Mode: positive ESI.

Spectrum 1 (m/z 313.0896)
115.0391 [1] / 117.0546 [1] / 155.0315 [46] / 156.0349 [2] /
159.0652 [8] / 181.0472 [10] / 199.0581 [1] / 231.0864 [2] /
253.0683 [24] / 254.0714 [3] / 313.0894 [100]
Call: Likely formula C12H18O8 ([M+Na]+, ion C12H18NaO8+). Observed at 3.8 min.
Assigned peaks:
  155.0315 = C5H8NaO4+
  159.0652 = C7H11O4+
  181.0472 = C7H10NaO4+
  231.0864 = C10H15O6+ loss of C2H3NaO2
  253.0683 = C10H14NaO6+ loss of C2H4O2
  313.0894 = C12H18NaO8+ (precursor)
Ranked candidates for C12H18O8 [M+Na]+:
  2,3-diacetyloxypropyl 2-acetyloxypropanoate, CC(=O)OCC(COC(=O)C(C)OC(C)=O)OC(C)=O, p=0.18
  2-(2-acetyloxypropanoyloxy)ethyl 2-acetyloxypropanoate, CC(=O)OC(C)C(=O)OCCOC(=O)C(C)OC(C)=O, p=0.09
  2-(3-acetyloxypropanoyloxy)ethyl 3-acetyloxypropanoate, CC(=O)OCCC(=O)OCCOC(=O)CCOC(C)=O, p=0.04
  CC(=O)OCC(COC(C)=O)OC(=O)C(C)OC(C)=O (in silico), p=0.03
  not listed, p=0.66

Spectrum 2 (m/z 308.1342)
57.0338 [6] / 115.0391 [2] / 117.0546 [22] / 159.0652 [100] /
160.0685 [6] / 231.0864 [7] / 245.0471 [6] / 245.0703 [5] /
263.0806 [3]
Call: Likely formula C12H18O8 ([M+NH4]+, ion C12H22NO8+). Observed at 3.8 min.
Assigned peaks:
  57.0338 = C3H5O+
  117.0546 = C5H9O3+
  159.0652 = C7H11O4+
  231.0864 = C10H15O6+ loss of C2H7NO2
Ranked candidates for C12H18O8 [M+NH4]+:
  2,3-diacetyloxypropyl 2-acetyloxypropanoate, CC(=O)OCC(COC(=O)C(C)OC(C)=O)OC(C)=O, p=0.26
  CC(=O)OCC(COC(C)=O)OC(=O)C(C)OC(C)=O (in silico), p=0.12
  2-(2-acetyloxypropanoyloxy)ethyl 2-acetyloxypropanoate, CC(=O)OC(C)C(=O)OCCOC(=O)C(C)OC(C)=O, p=0.04
  not listed, p=0.58

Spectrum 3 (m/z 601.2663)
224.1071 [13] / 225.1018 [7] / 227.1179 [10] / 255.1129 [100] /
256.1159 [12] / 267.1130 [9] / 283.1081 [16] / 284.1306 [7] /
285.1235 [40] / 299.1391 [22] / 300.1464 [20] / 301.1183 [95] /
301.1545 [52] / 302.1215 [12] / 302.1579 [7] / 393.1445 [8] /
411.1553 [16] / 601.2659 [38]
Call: Likely formula C33H36N4O7 ([M+H]+, ion C33H37N4O7+). Observed at 3.9 min.
Assigned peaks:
  224.1071 = C15H14NO+
  225.1018 = C14H13N2O+
  227.1179 = C14H15N2O+
  255.1129 = C15H15N2O2+
  267.1130 = C16H15N2O2+
  283.1081 = C16H15N2O3+
  285.1235 = C16H17N2O3+
  299.1391 = C17H19N2O3+
  300.1464 = C17H20N2O3+•
  301.1183 = C16H17N2O4+
  301.1545 = C17H21N2O3+
  393.1445 = C22H21N2O5+
  411.1553 = C22H23N2O6+
  601.2659 = C33H37N4O7+ (precursor)

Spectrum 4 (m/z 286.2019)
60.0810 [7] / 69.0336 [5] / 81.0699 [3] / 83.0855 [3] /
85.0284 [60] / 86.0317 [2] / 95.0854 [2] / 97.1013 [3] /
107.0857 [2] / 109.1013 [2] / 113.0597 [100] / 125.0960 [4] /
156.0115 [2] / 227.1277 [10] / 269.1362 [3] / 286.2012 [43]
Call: Lipid: CAR 8:1 (C15H27NO4, [M+H]+). Observed at 3.9 min.
Assigned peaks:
  60.0810 = C3H10N+
  69.0336 = C4H5O+
  85.0284 = C4H5O2+
  113.0597 = C6H9O2+
  227.1277 = C12H19O4+ loss of C3H9N
  286.2012 = C15H28NO4+ (precursor)

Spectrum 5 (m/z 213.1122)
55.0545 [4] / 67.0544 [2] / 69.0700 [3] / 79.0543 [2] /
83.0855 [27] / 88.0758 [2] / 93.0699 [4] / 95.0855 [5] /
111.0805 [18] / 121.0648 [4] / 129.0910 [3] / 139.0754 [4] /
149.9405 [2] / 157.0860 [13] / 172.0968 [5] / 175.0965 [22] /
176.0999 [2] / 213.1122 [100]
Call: Ion formula C11H17O4+; adduct and structure open. Observed at 3.9 min.
Assigned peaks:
  55.0545 = C4H7+
  67.0544 = C5H7+
  69.0700 = C5H9+
  79.0543 = C6H7+
  83.0855 = C6H11+
  93.0699 = C7H9+
  95.0855 = C7H11+
  111.0805 = C7H11O+
  121.0648 = C8H9O+ loss of C3H8O3
  129.0910 = C7H13O2+ loss of C4H4O2
  139.0754 = C8H11O2+ loss of C3H6O2
  157.0860 = C8H13O3+ loss of C3H4O
  175.0965 = C8H15O4+ loss of C3H2
  213.1122 = C11H17O4+ (precursor)

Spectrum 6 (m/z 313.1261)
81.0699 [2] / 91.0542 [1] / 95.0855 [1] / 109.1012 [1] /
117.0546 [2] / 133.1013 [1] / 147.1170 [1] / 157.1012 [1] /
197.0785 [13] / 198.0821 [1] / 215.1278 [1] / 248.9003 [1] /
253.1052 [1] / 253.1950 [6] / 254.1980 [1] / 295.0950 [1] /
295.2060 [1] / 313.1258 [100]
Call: Likely formula C13H22O7 ([M+Na]+, ion C13H22NaO7+). Another ion of the same compound would help confirm this. Observed at 4.0 min.
Assigned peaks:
  81.0699 = C6H9+
  91.0542 = C7H7+
  95.0855 = C7H11+
  109.1012 = C8H13+
  117.0546 = C5H9O3+
  133.1013 = C10H13+
  147.1170 = C11H15+
  157.1012 = C12H13+
  197.0785 = C8H14NaO4+
  215.1278 = C11H19O4+ loss of C2H3NaO3
  253.1052 = C11H18NaO5+ loss of C2H4O2
  313.1258 = C13H22NaO7+ (precursor)

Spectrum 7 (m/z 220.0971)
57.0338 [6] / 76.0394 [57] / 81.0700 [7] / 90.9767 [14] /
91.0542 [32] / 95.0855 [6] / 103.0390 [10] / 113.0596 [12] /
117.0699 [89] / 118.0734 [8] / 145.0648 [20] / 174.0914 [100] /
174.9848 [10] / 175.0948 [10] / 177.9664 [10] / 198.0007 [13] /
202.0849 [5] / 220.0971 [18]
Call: Ion formula C12H14NO3+; adduct and structure open. Observed at 4.0 min.
Assigned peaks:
  57.0338 = C3H5O+
  76.0394 = C2H6NO2+
  81.0700 = C6H9+
  91.0542 = C7H7+
  95.0855 = C7H11+
  103.0390 = C4H7O3+
  113.0596 = C6H9O2+
  117.0699 = C9H9+
  145.0648 = C10H9O+ loss of C2H5NO2
  174.0914 = C11H12NO+ loss of CH2O2
  220.0971 = C12H14NO3+ (precursor)

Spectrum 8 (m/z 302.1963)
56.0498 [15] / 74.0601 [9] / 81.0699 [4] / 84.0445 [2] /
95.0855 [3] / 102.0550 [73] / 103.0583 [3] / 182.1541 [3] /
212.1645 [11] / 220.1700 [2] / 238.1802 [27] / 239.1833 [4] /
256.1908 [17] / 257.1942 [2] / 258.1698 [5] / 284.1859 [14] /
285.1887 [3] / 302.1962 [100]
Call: Ion formula C15H28NO5+; adduct and structure open. Observed at 4.0 min.
Assigned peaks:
  56.0498 = C3H6N+
  74.0601 = C3H8NO+
  81.0699 = C6H9+
  102.0550 = C4H8NO2+
  212.1645 = C12H22NO2+ loss of C3H6O3
  238.1802 = C14H24NO2+ loss of CH2O2 + H2O
  256.1908 = C14H26NO3+ loss of CH2O2
  258.1698 = C13H24NO4+ loss of C2H4O
  284.1859 = C15H26NO4+ loss of H2O
  302.1962 = C15H28NO5+ (precursor)

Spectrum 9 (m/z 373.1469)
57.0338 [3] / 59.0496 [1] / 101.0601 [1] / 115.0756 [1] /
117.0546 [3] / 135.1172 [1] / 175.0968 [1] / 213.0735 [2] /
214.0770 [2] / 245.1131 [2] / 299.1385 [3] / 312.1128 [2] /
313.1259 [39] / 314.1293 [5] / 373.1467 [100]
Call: Likely formula C15H26O9 ([M+Na]+, ion C15H26NaO9+). Observed at 4.0 min.
Assigned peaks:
  57.0338 = C3H5O+
  117.0546 = C5H9O3+
  213.0735 = C8H14NaO5+
  313.1259 = C13H22NaO7+ loss of C2H4O2
  373.1467 = C15H26NaO9+ (precursor)
Ranked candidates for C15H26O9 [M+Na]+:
  (5,6-diacetyloxy-2,3,4-trimethoxyhexyl) acetate, COC(COC(C)=O)C(OC)C(OC)C(COC(C)=O)OC(C)=O, p=0.19
  not listed, p=0.81

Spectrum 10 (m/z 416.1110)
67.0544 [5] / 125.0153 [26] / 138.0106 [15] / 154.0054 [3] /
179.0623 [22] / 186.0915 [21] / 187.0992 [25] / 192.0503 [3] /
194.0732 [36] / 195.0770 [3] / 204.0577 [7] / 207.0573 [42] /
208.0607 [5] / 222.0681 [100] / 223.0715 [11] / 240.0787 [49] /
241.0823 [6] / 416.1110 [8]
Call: Likely formula C18H22ClNO8 ([M+H]+, ion C18H23ClNO8+). Class: Organooxygen compounds. Observed at 4.0 min.
Assigned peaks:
  67.0544 = C5H7+
  125.0153 = C7H6Cl+
  138.0106 = C7H5ClN+
  179.0623 = C11H12Cl+
  186.0915 = C12H12NO+
  187.0992 = C12H13NO+•
  194.0732 = C11H13ClN+
  204.0577 = C12H11ClN+
  207.0573 = C12H12ClO+
  222.0681 = C12H13ClNO+
  240.0787 = C12H15ClNO2+
  416.1110 = C18H23ClNO8+ (precursor)
Ranked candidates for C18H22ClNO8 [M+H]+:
  O=C(O)C1OC(ONC2(c3ccccc3Cl)CCCCC2=O)C(O)C(O)C1O (in silico), p=0.22
  not listed, p=0.78

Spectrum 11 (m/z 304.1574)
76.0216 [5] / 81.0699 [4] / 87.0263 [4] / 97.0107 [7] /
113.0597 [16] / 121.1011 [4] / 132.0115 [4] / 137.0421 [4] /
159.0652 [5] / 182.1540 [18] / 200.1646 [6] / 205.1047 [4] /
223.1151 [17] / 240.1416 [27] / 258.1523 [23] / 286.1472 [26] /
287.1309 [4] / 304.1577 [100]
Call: Likely formula C14H25NO4S ([M+H]+, ion C14H26NO4S+). Observed at 4.1 min.
Assigned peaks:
  76.0216 = C2H6NS+
  81.0699 = C6H9+
  87.0263 = C4H7S+
  97.0107 = C5H5S+
  113.0597 = C6H9O2+
  121.1011 = C9H13+
  132.0115 = C4H6NO2S+
  137.0421 = C8H9S+
  159.0652 = C7H11O4+
  182.1540 = C11H20NO+
  200.1646 = C11H22NO2+
  205.1047 = C13H17S+ loss of CH9NO4
  223.1151 = C13H19OS+ loss of CH7NO3
  240.1416 = C13H22NOS+ loss of CH2O2 + H2O
  258.1523 = C13H24NO2S+ loss of CH2O2
  286.1472 = C14H24NO3S+ loss of H2O
  287.1309 = C14H23O4S+ loss of NH3
  304.1577 = C14H26NO4S+ (precursor)
Ranked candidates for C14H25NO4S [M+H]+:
  O=C(O)CCCCCCCCCC1NC(C(=O)O)CS1 (in silico), p=0.16
  not listed, p=0.84

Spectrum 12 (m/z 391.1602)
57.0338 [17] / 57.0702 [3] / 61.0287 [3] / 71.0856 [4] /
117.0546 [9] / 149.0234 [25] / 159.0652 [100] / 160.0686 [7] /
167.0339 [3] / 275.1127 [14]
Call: Ion formula probably C17H27O10+. Another ion of the same compound would help confirm this. Observed at 4.1 min.
Assigned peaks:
  57.0338 = C3H5O+
  71.0856 = C5H11+
  117.0546 = C5H9O3+
  149.0234 = C8H5O3+
  159.0652 = C7H11O4+
  275.1127 = C12H19O7+

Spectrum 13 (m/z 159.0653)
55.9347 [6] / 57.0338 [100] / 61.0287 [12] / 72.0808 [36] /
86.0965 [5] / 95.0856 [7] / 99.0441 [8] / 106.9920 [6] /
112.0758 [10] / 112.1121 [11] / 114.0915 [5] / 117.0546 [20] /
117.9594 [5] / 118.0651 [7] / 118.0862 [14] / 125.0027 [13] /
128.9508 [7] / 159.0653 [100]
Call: Ion formula C7H11O4+; adduct and structure open. May be an in-source fragment. Observed at 4.1 min.
Assigned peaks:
  57.0338 = C3H5O+
  61.0287 = C2H5O2+ loss of C5H6O2
  99.0441 = C5H7O2+ loss of C2H4O2
  117.0546 = C5H9O3+ loss of C2H2O
  159.0653 = C7H11O4+ (precursor)

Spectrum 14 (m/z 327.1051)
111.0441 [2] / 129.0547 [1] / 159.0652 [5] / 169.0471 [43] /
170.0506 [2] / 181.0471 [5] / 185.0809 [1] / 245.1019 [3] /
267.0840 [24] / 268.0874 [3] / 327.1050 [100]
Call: Likely formula C13H20O8 ([M+Na]+, ion C13H20NaO8+). Class: Carboxylic acids and derivatives. Observed at 4.1 min.
Assigned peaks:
  111.0441 = C6H7O2+
  159.0652 = C7H11O4+
  169.0471 = C6H10NaO4+
  181.0471 = C7H10NaO4+
  245.1019 = C11H17O6+ loss of C2H3NaO2
  267.0840 = C11H16NaO6+ loss of C2H4O2
  327.1050 = C13H20NaO8+ (precursor)
Ranked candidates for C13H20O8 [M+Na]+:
  CC(=O)OCC(COC(=O)CCCCC(=O)O)OC(C)=O (in silico), p=0.08
  CC(=O)OCC(COC(C)=O)OC(=O)CCCCC(=O)O (in silico), p=0.07
  not listed, p=0.85

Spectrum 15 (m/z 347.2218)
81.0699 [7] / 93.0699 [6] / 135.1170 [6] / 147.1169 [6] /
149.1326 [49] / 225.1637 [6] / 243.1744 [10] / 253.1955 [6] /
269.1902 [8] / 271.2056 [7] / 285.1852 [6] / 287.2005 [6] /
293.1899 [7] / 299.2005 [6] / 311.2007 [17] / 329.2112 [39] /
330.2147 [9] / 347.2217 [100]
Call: Ion formula C21H31O4+; adduct and structure open. Class: Steroids and steroid derivatives. Observed at 4.1 min.
Assigned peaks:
  81.0699 = C6H9+
  93.0699 = C7H9+
  135.1170 = C10H15+
  147.1169 = C11H15+
  149.1326 = C11H17+
  225.1637 = C17H21+
  243.1744 = C17H23O+
  253.1955 = C19H25+ loss of C2H6O4
  269.1902 = C19H25O+ loss of C2H6O3
  271.2056 = C19H27O+ loss of C2H4O3
  285.1852 = C19H25O2+ loss of C2H6O2
  287.2005 = C19H27O2+ loss of C2H4O2
  293.1899 = C21H25O+ loss of 3 H2O
  299.2005 = C20H27O2+ loss of CH4O2
  311.2007 = C21H27O2+ loss of 2 H2O
  329.2112 = C21H29O3+ loss of H2O
  347.2217 = C21H31O4+ (precursor)

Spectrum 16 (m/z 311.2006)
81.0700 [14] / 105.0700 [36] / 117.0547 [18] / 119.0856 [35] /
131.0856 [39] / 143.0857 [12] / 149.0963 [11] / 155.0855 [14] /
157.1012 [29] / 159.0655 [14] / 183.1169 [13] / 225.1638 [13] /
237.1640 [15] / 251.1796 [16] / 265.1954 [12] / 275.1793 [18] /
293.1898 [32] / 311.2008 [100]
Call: Ion formula C21H27O2+; adduct and structure open. Co-elutes with scan 15, which gives this ion as a fragment: possibly formed in the source. Observed at 4.1 min.
Assigned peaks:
  81.0700 = C6H9+
  105.0700 = C8H9+
  119.0856 = C9H11+
  131.0856 = C10H11+
  143.0857 = C11H11+
  149.0963 = C10H13O+
  155.0855 = C12H11+
  157.1012 = C12H13+
  183.1169 = C14H15+
  225.1638 = C17H21+ loss of C4H6O2
  237.1640 = C18H21+ loss of C3H6O2
  251.1796 = C19H23+ loss of C2H4O2
  265.1954 = C20H25+ loss of CH2O2
  275.1793 = C21H23+ loss of 2 H2O
  293.1898 = C21H25O+ loss of H2O
  311.2008 = C21H27O2+ (precursor)

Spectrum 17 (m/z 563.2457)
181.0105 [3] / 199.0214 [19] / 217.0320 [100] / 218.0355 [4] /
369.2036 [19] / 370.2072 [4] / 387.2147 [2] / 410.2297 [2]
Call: Likely formula C27H40O11 ([M+Na]+, ion C27H40NaO11+). Observed at 4.1 min.
Assigned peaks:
  199.0214 = C6H8NaO6+
  217.0320 = C6H10NaO7+
  369.2036 = C21H30NaO4+

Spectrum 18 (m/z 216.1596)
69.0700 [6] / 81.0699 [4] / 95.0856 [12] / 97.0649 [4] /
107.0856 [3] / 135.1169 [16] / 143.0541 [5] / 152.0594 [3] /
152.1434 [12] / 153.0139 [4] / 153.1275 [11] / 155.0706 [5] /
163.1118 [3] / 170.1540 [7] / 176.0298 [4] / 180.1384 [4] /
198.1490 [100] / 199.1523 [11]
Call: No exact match. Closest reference: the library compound, CCCC(C)CC(CN)CC(=O)O ([M+H]+ 188.1645), shifted by +27.9949 (+CO). So [M+H]+ of C11H21NO3. The link is tentative. Observed at 4.1 min.
Assigned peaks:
  69.0700 = C5H9+
  81.0699 = C6H9+
  95.0856 = C7H11+
  97.0649 = C6H9O+
  107.0856 = C8H11+
  135.1169 = C10H15+ loss of CH7NO3
  152.1434 = C10H18N+ loss of CH2O2 + H2O
  153.1275 = C10H17O+ loss of CH5NO2
  163.1118 = C11H15O+ loss of 2 H2O + NH3
  170.1540 = C10H20NO+ loss of CH2O2
  180.1384 = C11H18NO+ loss of 2 H2O
  198.1490 = C11H20NO2+ loss of H2O

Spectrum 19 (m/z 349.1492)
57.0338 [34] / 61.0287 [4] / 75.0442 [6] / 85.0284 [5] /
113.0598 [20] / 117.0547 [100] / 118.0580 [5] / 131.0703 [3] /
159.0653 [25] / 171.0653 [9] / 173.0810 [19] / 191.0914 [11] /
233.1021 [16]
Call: Ion formula probably C15H25O9+. Observed at 4.1 min.
Assigned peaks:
  57.0338 = C3H5O+
  61.0287 = C2H5O2+
  75.0442 = C3H7O2+
  85.0284 = C4H5O2+
  113.0598 = C6H9O2+
  117.0547 = C5H9O3+
  159.0653 = C7H11O4+
  171.0653 = C8H11O4+
  173.0810 = C8H13O4+
  191.0914 = C8H15O5+
  233.1021 = C10H17O6+

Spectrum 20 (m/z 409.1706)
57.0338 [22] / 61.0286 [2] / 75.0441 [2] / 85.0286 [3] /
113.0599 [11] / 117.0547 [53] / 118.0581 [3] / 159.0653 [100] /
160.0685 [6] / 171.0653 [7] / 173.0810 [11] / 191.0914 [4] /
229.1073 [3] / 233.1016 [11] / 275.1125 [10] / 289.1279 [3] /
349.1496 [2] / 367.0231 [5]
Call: Ion formula C17H29O11+; adduct and structure open. Observed at 4.1 min.
Assigned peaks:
  57.0338 = C3H5O+
  113.0599 = C6H9O2+
  117.0547 = C5H9O3+
  159.0653 = C7H11O4+
  171.0653 = C8H11O4+
  173.0810 = C8H13O4+
  233.1016 = C10H17O6+
  275.1125 = C12H19O7+

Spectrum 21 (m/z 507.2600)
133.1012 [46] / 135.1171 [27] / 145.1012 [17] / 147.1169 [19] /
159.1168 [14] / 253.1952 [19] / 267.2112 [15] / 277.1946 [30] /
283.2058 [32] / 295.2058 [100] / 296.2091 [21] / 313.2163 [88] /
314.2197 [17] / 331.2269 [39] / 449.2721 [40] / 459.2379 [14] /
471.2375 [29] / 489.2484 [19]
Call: Ion formula C27H39O9+; adduct and structure open. Observed at 4.2 min.
Assigned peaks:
  133.1012 = C10H13+
  135.1171 = C10H15+
  145.1012 = C11H13+
  147.1169 = C11H15+
  159.1168 = C12H15+
  253.1952 = C19H25+
  267.2112 = C20H27+
  277.1946 = C21H25+
  283.2058 = C20H27O+
  295.2058 = C21H27O+
  313.2163 = C21H29O2+
  331.2269 = C21H31O3+
  459.2379 = C26H35O7+ loss of CH4O2
  471.2375 = C27H35O7+ loss of 2 H2O
  489.2484 = C27H37O8+ loss of H2O
Ranked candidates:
  Cortolone-3-glucuronide, CC12CC(OC3OC(C(=O)O)C(O)C(O)C3O)CCC1CCC1C2C(=O)CC2(C)C1CCC2(O)C(O)CO as [M+H-2H2O]+, p=0.18
  CC12CCC(OC3OC(C(=O)O)C(O)C(O)C3O)CC1CCC1C2C(O)CC2(C)C1CCC2(O)C(=O)CO as [M+H-2H2O]+, p=0.11
  CC12CC(=O)C3C(CCC4CC(OC5OC(C(=O)O)C(O)C(O)C5O)CCC43C)C1CCC2C(=O)CO as [M+H-H2O]+, p=0.06
  CC12CC(=O)C3C(CCC4CC(O)CCC43C)C1CCC2C(=O)COC1OC(C(=O)O)C(O)C(O)C1O as [M+H-H2O]+, p=0.04
  not listed, p=0.61

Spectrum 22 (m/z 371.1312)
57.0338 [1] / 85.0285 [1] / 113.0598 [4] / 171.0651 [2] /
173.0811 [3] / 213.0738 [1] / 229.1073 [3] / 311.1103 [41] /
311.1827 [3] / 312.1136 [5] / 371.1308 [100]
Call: Likely formula C15H24O9 ([M+Na]+, ion C15H24NaO9+). Observed at 4.2 min.
Assigned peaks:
  113.0598 = C6H9O2+
  173.0811 = C8H13O4+
  229.1073 = C11H17O5+
  311.1103 = C13H20NaO7+ loss of C2H4O2
  371.1308 = C15H24NaO9+ (precursor)

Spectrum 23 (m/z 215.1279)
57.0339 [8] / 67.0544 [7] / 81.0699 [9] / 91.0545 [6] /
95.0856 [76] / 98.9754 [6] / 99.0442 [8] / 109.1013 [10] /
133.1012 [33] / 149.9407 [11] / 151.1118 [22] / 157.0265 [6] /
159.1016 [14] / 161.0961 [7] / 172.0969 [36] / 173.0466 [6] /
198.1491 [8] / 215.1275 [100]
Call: Likely formula C11H18O4 ([M+H]+, ion C11H19O4+). Observed at 4.2 min.
Assigned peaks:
  57.0339 = C3H5O+
  67.0544 = C5H7+
  81.0699 = C6H9+
  91.0545 = C7H7+
  95.0856 = C7H11+
  99.0442 = C5H7O2+
  109.1013 = C8H13+
  133.1012 = C10H13+ loss of CH6O4
  151.1118 = C10H15O+ loss of CH2O2 + H2O
  159.1016 = C8H15O3+ loss of C3H4O
  161.0961 = C11H13O+ loss of 3 H2O
  215.1275 = C11H19O4+ (precursor)

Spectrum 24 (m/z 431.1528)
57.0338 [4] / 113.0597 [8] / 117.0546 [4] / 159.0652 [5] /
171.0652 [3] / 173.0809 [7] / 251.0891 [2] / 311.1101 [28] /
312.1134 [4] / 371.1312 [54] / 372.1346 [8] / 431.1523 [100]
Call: Likely formula C17H28O11 ([M+Na]+, ion C17H28NaO11+). Observed at 4.2 min.
Assigned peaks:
  57.0338 = C3H5O+
  113.0597 = C6H9O2+
  117.0546 = C5H9O3+
  159.0652 = C7H11O4+
  171.0652 = C8H11O4+
  173.0809 = C8H13O4+
  251.0891 = C11H16NaO5+
  311.1101 = C13H20NaO7+
  371.1312 = C15H24NaO9+ loss of C2H4O2
  431.1523 = C17H28NaO11+ (precursor)
Ranked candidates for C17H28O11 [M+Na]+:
  CC(=O)OCC(COCC(CO)OCC(COC(C)=O)OC(C)=O)OC(C)=O, p=0.20
  CC(=O)OCC(COCC(O)COCC(COC(C)=O)OC(C)=O)OC(C)=O (in silico), p=0.13
  CC(=O)OCC(COCC(CO)OC(C)=O)OCC(COC(C)=O)OC(C)=O, p=0.09
  not listed, p=0.58

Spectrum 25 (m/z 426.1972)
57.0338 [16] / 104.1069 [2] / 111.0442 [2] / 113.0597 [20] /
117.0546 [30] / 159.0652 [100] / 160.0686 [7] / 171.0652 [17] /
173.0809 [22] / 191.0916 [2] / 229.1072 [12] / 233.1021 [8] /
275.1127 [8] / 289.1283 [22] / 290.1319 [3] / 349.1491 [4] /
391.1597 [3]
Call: Likely formula C17H28O11 ([M+NH4]+, ion C17H32NO11+). Observed at 4.2 min.
Assigned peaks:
  57.0338 = C3H5O+
  113.0597 = C6H9O2+
  117.0546 = C5H9O3+
  159.0652 = C7H11O4+
  171.0652 = C8H11O4+
  173.0809 = C8H13O4+
  229.1072 = C11H17O5+
  233.1021 = C10H17O6+
  275.1127 = C12H19O7+
  289.1283 = C13H21O7+

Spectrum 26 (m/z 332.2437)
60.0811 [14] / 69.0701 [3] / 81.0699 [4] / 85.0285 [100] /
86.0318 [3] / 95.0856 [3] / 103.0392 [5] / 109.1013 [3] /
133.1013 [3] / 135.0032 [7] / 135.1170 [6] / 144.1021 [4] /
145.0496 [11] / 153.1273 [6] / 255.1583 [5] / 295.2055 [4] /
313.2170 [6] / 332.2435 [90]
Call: [M+H]+ of CAR 10:0;O, C17H33NO5 (rule-based lipid annotation). The places of the oxygens and of any double bond are not determined. Observed at 4.3 min.
Assigned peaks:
  60.0811 = C3H10N+
  81.0699 = C6H9+
  85.0285 = C4H5O2+
  103.0392 = C4H7O3+
  135.1170 = C10H15+
  145.0496 = C6H9O4+
  153.1273 = C10H17O+
  255.1583 = C14H23O4+ loss of C3H11NO
  332.2435 = C17H34NO5+ (precursor)

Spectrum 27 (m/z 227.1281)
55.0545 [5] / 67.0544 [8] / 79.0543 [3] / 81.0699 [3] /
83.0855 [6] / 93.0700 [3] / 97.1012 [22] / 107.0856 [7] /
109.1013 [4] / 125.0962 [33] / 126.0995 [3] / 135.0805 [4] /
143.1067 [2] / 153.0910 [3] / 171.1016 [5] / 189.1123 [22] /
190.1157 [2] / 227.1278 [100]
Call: Ion formula C12H19O4+; adduct and structure open. Observed at 4.3 min.
Assigned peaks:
  55.0545 = C4H7+
  67.0544 = C5H7+
  79.0543 = C6H7+
  81.0699 = C6H9+
  83.0855 = C6H11+
  93.0700 = C7H9+
  97.1012 = C7H13+
  107.0856 = C8H11+
  109.1013 = C8H13+
  125.0962 = C8H13O+
  135.0805 = C9H11O+ loss of C3H8O3
  143.1067 = C8H15O2+ loss of C4H4O2
  153.0910 = C9H13O2+ loss of C3H6O2
  171.1016 = C9H15O3+ loss of C3H4O
  189.1123 = C9H17O4+ loss of C3H2
  227.1278 = C12H19O4+ (precursor)

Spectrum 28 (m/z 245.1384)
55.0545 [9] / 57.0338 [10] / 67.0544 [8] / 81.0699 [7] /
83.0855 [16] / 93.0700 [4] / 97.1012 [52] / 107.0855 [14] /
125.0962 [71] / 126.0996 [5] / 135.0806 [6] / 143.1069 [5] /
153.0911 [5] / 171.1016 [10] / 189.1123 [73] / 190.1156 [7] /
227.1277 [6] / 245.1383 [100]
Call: Level 3: related to the [M+H]+ ion of Diethyl 2-methyl-3-oxosuccinate, CCOC(=O)C(=O)C(C)C(=O)OCC, with +C3H6 (+42.0470 Da). That gives C12H20O5 ([M+H]+). The formula is firmer than the structure. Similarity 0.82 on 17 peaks. Observed at 4.3 min.
Assigned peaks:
  55.0545 = C4H7+
  57.0338 = C3H5O+
  67.0544 = C5H7+
  81.0699 = C6H9+
  83.0855 = C6H11+
  93.0700 = C7H9+
  97.1012 = C7H13+
  107.0855 = C8H11+
  125.0962 = C8H13O+
  135.0806 = C9H11O+
  153.0911 = C9H13O2+ loss of C3H8O3
  171.1016 = C9H15O3+ loss of C3H6O2
  189.1123 = C9H17O4+ loss of C3H4O
  245.1383 = C12H21O5+ (precursor)

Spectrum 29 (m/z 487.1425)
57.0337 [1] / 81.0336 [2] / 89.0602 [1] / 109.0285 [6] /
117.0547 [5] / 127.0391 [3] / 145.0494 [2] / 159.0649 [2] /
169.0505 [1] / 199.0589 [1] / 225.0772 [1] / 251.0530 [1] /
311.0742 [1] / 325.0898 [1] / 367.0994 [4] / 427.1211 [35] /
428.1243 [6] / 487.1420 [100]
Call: Likely formula C19H28O13 ([M+Na]+, ion C19H28NaO13+). Observed at 4.4 min.
Assigned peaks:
  57.0337 = C3H5O+
  81.0336 = C5H5O+
  109.0285 = C6H5O2+
  117.0547 = C5H9O3+
  127.0391 = C6H7O3+
  145.0494 = C6H9O4+
  159.0649 = C7H11O4+
  325.0898 = C13H18NaO8+
  367.0994 = C15H20NaO9+
  427.1211 = C17H24NaO11+ loss of C2H4O2
  487.1420 = C19H28NaO13+ (precursor)

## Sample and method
Sample origin: Baboon
Mass spectrometer: Q Exactive
Study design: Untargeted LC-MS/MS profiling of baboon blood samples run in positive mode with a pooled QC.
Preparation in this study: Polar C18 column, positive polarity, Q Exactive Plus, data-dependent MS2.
Material: blood
Method: Polar C18, positive polarity, Q Exactive Plus, ddMS2
Data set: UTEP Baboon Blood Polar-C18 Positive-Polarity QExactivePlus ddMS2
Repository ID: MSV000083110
